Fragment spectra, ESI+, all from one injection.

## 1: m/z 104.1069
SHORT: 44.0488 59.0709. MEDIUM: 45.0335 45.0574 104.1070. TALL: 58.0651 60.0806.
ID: Level 2: Choline | C5H14NO | [M]+ | C[N+](C)(C)CCO. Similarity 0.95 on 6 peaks.
Peaks:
- 44.0488 C2H6N+
- 45.0335 C2H5O+
- 58.0651 C3H8N+ dimethyliminium
- 60.0806 C3H10N+ protonated trimethylamine
- 104.1070 precursor

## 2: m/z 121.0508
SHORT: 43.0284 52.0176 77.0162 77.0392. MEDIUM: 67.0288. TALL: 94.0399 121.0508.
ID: Purine, C5H4N4, [M+H]+, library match (level 2). SMILES c1ncc2nc[nH]c2n1. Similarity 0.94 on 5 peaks.
Peaks:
- 52.0176 C3H2N+
- 67.0288 C3H3N2+
- 94.0399 C4H4N3+
- 121.0508 precursor

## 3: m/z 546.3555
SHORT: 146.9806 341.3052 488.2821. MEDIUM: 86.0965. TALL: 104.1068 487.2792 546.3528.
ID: LPC 18:0, C26H54NO7P, [M+Na]+ (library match). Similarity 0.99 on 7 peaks.
Peaks:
- 86.0965 C5H12N+
- 104.1068 C5H14NO+
- 341.3052 C21H41O3+
- 487.2792 C23H45NaO7P+
- 546.3528 precursor

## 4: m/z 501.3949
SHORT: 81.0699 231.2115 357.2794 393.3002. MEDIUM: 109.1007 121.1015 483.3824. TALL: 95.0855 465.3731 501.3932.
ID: The ion is C32H53O4+. Estimated probability 0.97.
Peaks:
- 81.0699 C6H9+
- 95.0855 C7H11+
- 109.1007 C8H13+
- 121.1015 C9H13+
- 231.2115 C17H27+
- 357.2794 C24H37O2+
- 393.3002 C24H41O4+
- 465.3731 C32H49O2+
- 483.3824 C32H51O3+
- 501.3932 precursor

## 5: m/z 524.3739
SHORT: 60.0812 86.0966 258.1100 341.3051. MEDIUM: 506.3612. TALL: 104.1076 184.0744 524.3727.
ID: Lipid: LPC 18:0 (C26H54NO7P, [M+H]+).
Peaks:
- 86.0966 C5H12N+
- 104.1076 C5H14NO+
- 506.3612 C26H53NO6P+
- 524.3727 precursor

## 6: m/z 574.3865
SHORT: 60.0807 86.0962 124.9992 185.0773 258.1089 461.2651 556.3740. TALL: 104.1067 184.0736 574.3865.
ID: LPC 22:3, C30H56NO7P, [M+H]+; lysophosphatidylcholine by its class-specific fragments.
Peaks:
- 86.0962 C5H12N+
- 104.1067 C5H14NO+
- 124.9992 C2H6O4P+
- 184.0736 C5H15NO4P+
- 556.3740 C30H55NO6P+
- 574.3865 precursor

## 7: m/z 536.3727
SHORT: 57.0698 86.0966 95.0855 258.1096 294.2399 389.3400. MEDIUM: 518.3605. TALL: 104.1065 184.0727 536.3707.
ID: LPC 19:1, C27H54NO7P, [M+H]+; lysophosphatidylcholine by its class-specific fragments.
Peaks:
- 86.0966 C5H12N+
- 95.0855 C7H11+
- 104.1065 C5H14NO+
- 184.0727 C5H15NO4P+
- 518.3605 C27H53NO6P+
- 536.3707 precursor

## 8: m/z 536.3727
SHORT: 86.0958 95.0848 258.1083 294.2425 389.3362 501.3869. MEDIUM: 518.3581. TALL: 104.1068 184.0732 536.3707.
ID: Level 3: LPC 19:1 | C27H54NO7P | [M+H]+.
Peaks:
- 86.0958 C5H12N+
- 104.1068 C5H14NO+
- 184.0732 C5H15NO4P+
- 294.2425 C18H32NO2+
- 518.3581 C27H53NO6P+
- 536.3707 precursor

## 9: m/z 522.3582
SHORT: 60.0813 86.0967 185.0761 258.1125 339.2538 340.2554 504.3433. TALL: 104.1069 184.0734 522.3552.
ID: Lipid: LPC 18:1 (C26H52NO7P, [M+H]+).
Peaks:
- 104.1069 C5H14NO+
- 184.0734 C5H15NO4P+
- 504.3433 C26H51NO6P+
- 522.3552 precursor

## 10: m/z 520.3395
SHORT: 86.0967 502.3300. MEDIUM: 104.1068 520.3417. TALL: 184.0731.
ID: LPC 18:2, C26H50NO7P, [M+H]+; lysophosphatidylcholine by its class-specific fragments.
Peaks:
- 104.1068 C5H14NO+
- 184.0731 C5H15NO4P+
- 520.3417 precursor

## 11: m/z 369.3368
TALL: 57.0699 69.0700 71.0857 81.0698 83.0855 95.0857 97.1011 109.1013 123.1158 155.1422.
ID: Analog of FA 22:1; mass difference +30.0106, +CH2O. That gives C23H44O3 ([M+H]+). The formula is firmer than the structure.
Peaks:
- 57.0699 C4H9+
- 69.0700 C5H9+
- 71.0857 C5H11+
- 81.0698 C6H9+
- 83.0855 C6H11+
- 95.0857 C7H11+
- 97.1011 C7H13+
- 109.1013 C8H13+
- 123.1158 C9H15+
- 155.1422 C10H19O+

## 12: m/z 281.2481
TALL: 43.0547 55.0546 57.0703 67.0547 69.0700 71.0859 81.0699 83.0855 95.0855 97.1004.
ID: The ion is C18H33O2+. Estimated probability 1.00.
Peaks:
- 43.0547 C3H7+
- 55.0546 C4H7+
- 57.0703 C4H9+
- 67.0547 C5H7+
- 69.0700 C5H9+
- 71.0859 C5H11+
- 81.0699 C6H9+
- 83.0855 C6H11+
- 95.0855 C7H11+
- 97.1004 C7H13+

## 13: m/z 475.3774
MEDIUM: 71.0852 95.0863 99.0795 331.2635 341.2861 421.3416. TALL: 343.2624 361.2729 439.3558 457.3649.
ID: The ion is C30H51O4+. Estimated probability 0.92.
Peaks:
- 71.0852 C5H11+
- 95.0863 C7H11+
- 99.0795 C6H11O+
- 331.2635 C22H35O2+
- 343.2624 C23H35O2+
- 361.2729 C23H37O3+
- 439.3558 C30H47O2+
- 457.3649 C30H49O3+

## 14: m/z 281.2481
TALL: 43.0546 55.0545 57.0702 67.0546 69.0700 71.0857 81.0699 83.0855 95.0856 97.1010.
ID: The ion is C18H33O2+. Likely class: Fatty Acyls. Estimated probability 1.00.
Peaks:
- 43.0546 C3H7+
- 55.0545 C4H7+
- 57.0702 C4H9+
- 67.0546 C5H7+
- 69.0700 C5H9+
- 71.0857 C5H11+
- 81.0699 C6H9+
- 83.0855 C6H11+
- 95.0856 C7H11+
- 97.1010 C7H13+

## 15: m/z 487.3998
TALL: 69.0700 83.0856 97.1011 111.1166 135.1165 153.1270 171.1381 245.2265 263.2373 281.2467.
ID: Likely formula C28H54O6 ([M+H]+, ion C28H55O6+). Estimated probability 0.98.
Peaks:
- 69.0700 C5H9+
- 83.0856 C6H11+
- 97.1011 C7H13+
- 111.1166 C8H15+
- 135.1165 C10H15+
- 153.1270 C10H17O+
- 171.1381 C10H19O2+
- 245.2265 C18H29+
- 263.2373 C18H31O+
- 281.2467 C18H33O2+
Possible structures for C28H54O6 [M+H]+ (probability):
- CCCCCCCCC(O)C(CCCCCCCC(=O)O)OC(=O)CC(C)CCCC(C)(C)O 0.14
- CCCCCCCCC(OC(=O)CC(C)CCCC(C)(C)O)C(O)CCCCCCCC(=O)O 0.08
- other 0.78

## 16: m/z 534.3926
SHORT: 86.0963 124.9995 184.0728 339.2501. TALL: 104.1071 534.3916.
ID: The ion is C28H57NO6P+. Estimated probability 0.99.
Peaks:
- 86.0963 C5H12N+
- 104.1071 C5H14NO+
- 184.0728 C5H15NO4P+
- 534.3916 precursor

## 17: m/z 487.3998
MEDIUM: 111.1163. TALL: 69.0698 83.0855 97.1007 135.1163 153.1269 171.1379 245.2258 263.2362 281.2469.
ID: Likely formula C28H54O6 ([M+H]+, ion C28H55O6+). Estimated probability 0.98.
Peaks:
- 69.0698 C5H9+
- 83.0855 C6H11+
- 97.1007 C7H13+
- 111.1163 C8H15+
- 135.1163 C10H15+
- 153.1269 C10H17O+
- 171.1379 C10H19O2+
- 245.2258 C18H29+
- 263.2362 C18H31O+
- 281.2469 C18H33O2+
Possible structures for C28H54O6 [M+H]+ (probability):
- CCCCCCCCC(O)C(CCCCCCCC(=O)O)OC(=O)CC(C)CCCC(C)(C)O 0.14
- CCCCCCCCC(OC(=O)CC(C)CCCC(C)(C)O)C(O)CCCCCCCC(=O)O 0.08
- other 0.78

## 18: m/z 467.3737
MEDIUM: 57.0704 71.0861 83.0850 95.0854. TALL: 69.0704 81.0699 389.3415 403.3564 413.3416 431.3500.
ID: Ion formula probably C28H51O5+. This ion alone may not settle the call. Estimated probability 0.85.
Peaks:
- 57.0704 C4H9+
- 69.0704 C5H9+
- 71.0861 C5H11+
- 81.0699 C6H9+
- 83.0850 C6H11+
- 95.0854 C7H11+
- 389.3415 C26H45O2+
- 403.3564 C27H47O2+
- 413.3416 C28H45O2+
- 431.3500 C28H47O3+

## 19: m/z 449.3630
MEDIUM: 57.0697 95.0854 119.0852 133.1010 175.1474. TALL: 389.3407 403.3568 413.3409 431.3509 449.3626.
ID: The ion is C28H49O4+. Estimated probability 0.91.
Peaks:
- 57.0697 C4H9+
- 95.0854 C7H11+
- 119.0852 C9H11+
- 133.1010 C10H13+
- 175.1474 C13H19+
- 389.3407 C26H45O2+
- 403.3568 C27H47O2+
- 413.3409 C28H45O2+
- 431.3509 C28H47O3+
- 449.3626 precursor

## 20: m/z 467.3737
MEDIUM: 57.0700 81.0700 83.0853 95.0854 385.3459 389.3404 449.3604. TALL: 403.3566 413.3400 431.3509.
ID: The ion is C28H51O5+. Estimated probability 0.93.
Peaks:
- 57.0700 C4H9+
- 81.0700 C6H9+
- 83.0853 C6H11+
- 95.0854 C7H11+
- 385.3459 C27H45O+
- 389.3404 C26H45O2+
- 403.3566 C27H47O2+
- 413.3400 C28H45O2+
- 431.3509 C28H47O3+
- 449.3604 C28H49O4+

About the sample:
Organism or sample type: Homo sapiens
MS platform: 6545 Q-TOF LC/MS
This injection: dose: 30 uL injection
Study: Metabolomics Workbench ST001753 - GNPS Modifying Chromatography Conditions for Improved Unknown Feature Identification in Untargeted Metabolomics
Keywords: GNPS
